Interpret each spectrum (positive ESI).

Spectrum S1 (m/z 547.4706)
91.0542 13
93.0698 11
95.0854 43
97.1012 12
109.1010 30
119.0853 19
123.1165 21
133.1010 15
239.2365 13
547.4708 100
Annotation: Ion formula C35H63O4+; adduct and structure open. Likely class: Glycerolipids. (p = 0.93). Eluted at 45.3 min.
Assigned peaks: m/z 547.4708 precursor; m/z 239.2365 C16H31O+; m/z 133.1010 C10H13+; m/z 123.1165 C9H15+; m/z 119.0853 C9H11+; m/z 109.1010 C8H13+; m/z 97.1012 C7H13+; m/z 95.0854 C7H11+; m/z 93.0698 C7H9+; m/z 91.0542 C7H7+

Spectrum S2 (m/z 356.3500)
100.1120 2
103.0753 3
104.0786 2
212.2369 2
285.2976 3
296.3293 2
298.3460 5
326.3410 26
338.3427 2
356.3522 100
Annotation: Likely formula C22H45NO2 ([M+H]+, ion C22H46NO2+). (p = 0.95). Eluted at 45.0 min.
Assigned peaks: m/z 356.3522 precursor; m/z 338.3427 C22H44NO+ loss of H2O; m/z 326.3410 C21H44NO+ loss of CH2O; m/z 298.3460 C20H44N+ loss of C2H2O2; m/z 212.2369 C14H30N+; m/z 103.0753 C5H11O2+; m/z 100.1120 C6H14N+

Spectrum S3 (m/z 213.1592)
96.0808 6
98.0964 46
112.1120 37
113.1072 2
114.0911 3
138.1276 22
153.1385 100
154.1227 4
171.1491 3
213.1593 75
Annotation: Ion formula C11H21N2O2+; adduct and structure open. (p = 0.99). Eluted at 41.2 min.
Assigned peaks: m/z 213.1593 precursor; m/z 153.1385 C9H17N2+ loss of C2H4O2; m/z 138.1276 C9H16N+ loss of C2H5NO2; m/z 112.1120 C7H14N+; m/z 98.0964 C6H12N+; m/z 96.0808 C6H10N+

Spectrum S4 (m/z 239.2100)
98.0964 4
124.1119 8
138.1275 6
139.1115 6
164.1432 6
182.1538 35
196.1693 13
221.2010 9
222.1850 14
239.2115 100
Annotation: Ion formula C14H27N2O+; adduct and structure open. (p = 0.95). Eluted at 44.8 min.
Assigned peaks: m/z 239.2115 precursor; m/z 222.1850 C14H24NO+ loss of NH3; m/z 221.2010 C14H25N2+ loss of H2O; m/z 196.1693 C12H22NO+ loss of C2H5N; m/z 182.1538 C11H20NO+ loss of C3H7N; m/z 164.1432 C11H18N+ loss of C3H9NO; m/z 139.1115 C9H15O+; m/z 138.1275 C9H16N+; m/z 124.1119 C8H14N+; m/z 98.0964 C6H12N+

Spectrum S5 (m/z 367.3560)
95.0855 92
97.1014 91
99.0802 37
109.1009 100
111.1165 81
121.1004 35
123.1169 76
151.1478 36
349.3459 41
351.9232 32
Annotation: Likely formula C24H46O2 ([M+H]+, ion C24H47O2+). (p = 0.90). Eluted at 43.1 min.
Assigned peaks: m/z 349.3459 C24H45O+ loss of H2O; m/z 151.1478 C11H19+; m/z 123.1169 C9H15+; m/z 121.1004 C9H13+; m/z 111.1165 C8H15+; m/z 109.1009 C8H13+; m/z 99.0802 C6H11O+; m/z 97.1014 C7H13+; m/z 95.0855 C7H11+

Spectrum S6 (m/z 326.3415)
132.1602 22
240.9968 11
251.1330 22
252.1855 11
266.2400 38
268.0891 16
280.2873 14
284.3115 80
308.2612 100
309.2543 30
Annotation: No annotation. Eluted at 42.9 min.

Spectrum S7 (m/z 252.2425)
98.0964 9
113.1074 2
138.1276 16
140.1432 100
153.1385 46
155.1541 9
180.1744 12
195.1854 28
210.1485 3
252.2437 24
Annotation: Likely formula C15H29N3 ([M+H]+, ion C15H30N3+). (p = 0.98). Eluted at 41.9 min.
Assigned peaks: m/z 252.2437 precursor; m/z 195.1854 C12H23N2+ loss of C3H7N; m/z 180.1744 C12H22N+ loss of C3H8N2; m/z 155.1541 C9H19N2+ loss of C6H11N; m/z 153.1385 C9H17N2+ loss of C6H13N; m/z 140.1432 C9H18N+; m/z 138.1276 C9H16N+; m/z 98.0964 C6H12N+

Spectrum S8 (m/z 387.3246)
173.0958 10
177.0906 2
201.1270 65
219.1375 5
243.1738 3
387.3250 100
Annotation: Ion formula probably C26H43O2+. (p = 0.64). Eluted at 43.8 min.
Assigned peaks: m/z 387.3250 precursor; m/z 219.1375 C14H19O2+; m/z 201.1270 C14H17O+; m/z 173.0958 C12H13O+

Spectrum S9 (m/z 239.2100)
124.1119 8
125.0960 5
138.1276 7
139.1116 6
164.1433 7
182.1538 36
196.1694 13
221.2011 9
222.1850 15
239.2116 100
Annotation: Ion formula C14H27N2O+; adduct and structure open. (p = 0.95). Eluted at 41.4 min.
Assigned peaks: m/z 239.2116 precursor; m/z 222.1850 C14H24NO+ loss of NH3; m/z 221.2011 C14H25N2+ loss of H2O; m/z 196.1694 C12H22NO+ loss of C2H5N; m/z 182.1538 C11H20NO+ loss of C3H7N; m/z 164.1433 C11H18N+ loss of C3H9NO; m/z 139.1116 C9H15O+; m/z 138.1276 C9H16N+; m/z 125.0960 C8H13O+; m/z 124.1119 C8H14N+

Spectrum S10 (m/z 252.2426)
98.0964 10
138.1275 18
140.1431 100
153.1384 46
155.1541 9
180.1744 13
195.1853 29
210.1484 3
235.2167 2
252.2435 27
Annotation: Likely formula C15H29N3 ([M+H]+, ion C15H30N3+). (p = 0.98). Eluted at 40.9 min.
Assigned peaks: m/z 252.2435 precursor; m/z 195.1853 C12H23N2+ loss of C3H7N; m/z 180.1744 C12H22N+ loss of C3H8N2; m/z 155.1541 C9H19N2+ loss of C6H11N; m/z 153.1384 C9H17N2+ loss of C6H13N; m/z 140.1431 C9H18N+; m/z 138.1275 C9H16N+; m/z 98.0964 C6H12N+

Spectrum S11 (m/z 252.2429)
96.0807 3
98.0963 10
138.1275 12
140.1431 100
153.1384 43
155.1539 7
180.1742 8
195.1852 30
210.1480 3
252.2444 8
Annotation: Likely formula C15H29N3 ([M+H]+, ion C15H30N3+). (p = 0.98). Eluted at 43.0 min.
Assigned peaks: m/z 252.2444 precursor; m/z 195.1852 C12H23N2+ loss of C3H7N; m/z 180.1742 C12H22N+ loss of C3H8N2; m/z 155.1539 C9H19N2+ loss of C6H11N; m/z 153.1384 C9H17N2+ loss of C6H13N; m/z 140.1431 C9H18N+; m/z 138.1275 C9H16N+; m/z 98.0963 C6H12N+

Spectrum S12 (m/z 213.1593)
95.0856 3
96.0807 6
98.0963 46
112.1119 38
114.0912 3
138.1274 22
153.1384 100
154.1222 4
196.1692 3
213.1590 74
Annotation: Likely formula C11H20N2O2 ([M+H]+, ion C11H21N2O2+). (p = 0.90). Eluted at 45.5 min.
Assigned peaks: m/z 213.1590 precursor; m/z 153.1384 C9H17N2+ loss of C2H4O2; m/z 138.1274 C9H16N+ loss of C2H5NO2; m/z 112.1119 C7H14N+; m/z 98.0963 C6H12N+; m/z 96.0807 C6H10N+

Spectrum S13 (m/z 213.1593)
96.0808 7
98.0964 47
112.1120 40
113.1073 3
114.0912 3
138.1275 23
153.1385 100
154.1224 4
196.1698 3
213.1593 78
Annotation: Likely formula C11H20N2O2 ([M+H]+, ion C11H21N2O2+). (p = 0.90). Eluted at 42.6 min.
Assigned peaks: m/z 213.1593 precursor; m/z 153.1385 C9H17N2+ loss of C2H4O2; m/z 138.1275 C9H16N+ loss of C2H5NO2; m/z 112.1120 C7H14N+; m/z 98.0964 C6H12N+; m/z 96.0808 C6H10N+

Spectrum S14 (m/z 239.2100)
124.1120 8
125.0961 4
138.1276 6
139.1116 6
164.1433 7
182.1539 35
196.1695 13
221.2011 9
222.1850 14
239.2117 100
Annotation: Ion formula C14H27N2O+; adduct and structure open. (p = 0.95). Eluted at 45.9 min.
Assigned peaks: m/z 239.2117 precursor; m/z 222.1850 C14H24NO+ loss of NH3; m/z 221.2011 C14H25N2+ loss of H2O; m/z 196.1695 C12H22NO+ loss of C2H5N; m/z 182.1539 C11H20NO+ loss of C3H7N; m/z 164.1433 C11H18N+ loss of C3H9NO; m/z 139.1116 C9H15O+; m/z 138.1276 C9H16N+; m/z 125.0961 C8H13O+; m/z 124.1120 C8H14N+

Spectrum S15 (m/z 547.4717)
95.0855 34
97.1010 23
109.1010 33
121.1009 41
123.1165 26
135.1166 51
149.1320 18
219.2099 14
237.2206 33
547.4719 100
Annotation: Likely formula C35H64O5 ([M+H-H2O]+, ion C35H63O4+). Likely class: Glycerolipids. (p = 0.90). Eluted at 42.9 min.
Assigned peaks: m/z 547.4719 precursor; m/z 237.2206 C16H29O+; m/z 219.2099 C16H27+; m/z 149.1320 C11H17+; m/z 135.1166 C10H15+; m/z 123.1165 C9H15+; m/z 121.1009 C9H13+; m/z 109.1010 C8H13+; m/z 97.1010 C7H13+; m/z 95.0855 C7H11+

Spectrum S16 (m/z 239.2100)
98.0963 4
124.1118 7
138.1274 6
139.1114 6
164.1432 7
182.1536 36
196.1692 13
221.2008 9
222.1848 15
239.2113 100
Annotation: Ion formula C14H27N2O+; adduct and structure open. (p = 0.95). Eluted at 42.6 min.
Assigned peaks: m/z 239.2113 precursor; m/z 222.1848 C14H24NO+ loss of NH3; m/z 221.2008 C14H25N2+ loss of H2O; m/z 196.1692 C12H22NO+ loss of C2H5N; m/z 182.1536 C11H20NO+ loss of C3H7N; m/z 164.1432 C11H18N+ loss of C3H9NO; m/z 139.1114 C9H15O+; m/z 138.1274 C9H16N+; m/z 124.1118 C8H14N+; m/z 98.0963 C6H12N+

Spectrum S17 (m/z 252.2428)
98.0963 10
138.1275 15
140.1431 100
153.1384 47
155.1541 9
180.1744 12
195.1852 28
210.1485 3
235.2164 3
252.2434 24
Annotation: Likely formula C15H29N3 ([M+H]+, ion C15H30N3+). (p = 0.98). Eluted at 45.3 min.
Assigned peaks: m/z 252.2434 precursor; m/z 195.1852 C12H23N2+ loss of C3H7N; m/z 180.1744 C12H22N+ loss of C3H8N2; m/z 155.1541 C9H19N2+ loss of C6H11N; m/z 153.1384 C9H17N2+ loss of C6H13N; m/z 140.1431 C9H18N+; m/z 138.1275 C9H16N+; m/z 98.0963 C6H12N+

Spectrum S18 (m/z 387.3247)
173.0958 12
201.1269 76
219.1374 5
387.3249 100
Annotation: Ion formula probably C26H43O2+. (p = 0.64). Eluted at 41.3 min.
Assigned peaks: m/z 387.3249 precursor; m/z 219.1374 C14H19O2+; m/z 201.1269 C14H17O+; m/z 173.0958 C12H13O+

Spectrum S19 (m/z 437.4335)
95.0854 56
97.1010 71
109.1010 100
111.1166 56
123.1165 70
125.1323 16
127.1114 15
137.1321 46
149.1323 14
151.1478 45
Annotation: Ion formula C29H57O2+; adduct and structure open. (p = 0.96). Eluted at 41.8 min.
Assigned peaks: m/z 151.1478 C11H19+; m/z 149.1323 C11H17+; m/z 137.1321 C10H17+; m/z 127.1114 C8H15O+; m/z 125.1323 C9H17+; m/z 123.1165 C9H15+; m/z 111.1166 C8H15+; m/z 109.1010 C8H13+; m/z 97.1010 C7H13+; m/z 95.0854 C7H11+

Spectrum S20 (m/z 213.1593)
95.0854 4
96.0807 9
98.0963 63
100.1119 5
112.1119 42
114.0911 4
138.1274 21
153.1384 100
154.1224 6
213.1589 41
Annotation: Ion formula C11H21N2O2+; adduct and structure open. (p = 0.99). Eluted at 44.3 min.
Assigned peaks: m/z 213.1589 precursor; m/z 154.1224 C9H16NO+ loss of C2H5NO; m/z 153.1384 C9H17N2+ loss of C2H4O2; m/z 138.1274 C9H16N+ loss of C2H5NO2; m/z 114.0911 C6H12NO+ loss of C5H9NO; m/z 112.1119 C7H14N+; m/z 100.1119 C6H14N+; m/z 98.0963 C6H12N+; m/z 96.0807 C6H10N+

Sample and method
Sample origin: Homo sapiens
Acquired on: LTQ Orbitrap Velos
Treatment: icMERS-CoV infection
Method: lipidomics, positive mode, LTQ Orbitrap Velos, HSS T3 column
Material: primary human airway epithelial cells
Extract: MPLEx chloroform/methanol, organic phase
Time: 0 h
Dataset: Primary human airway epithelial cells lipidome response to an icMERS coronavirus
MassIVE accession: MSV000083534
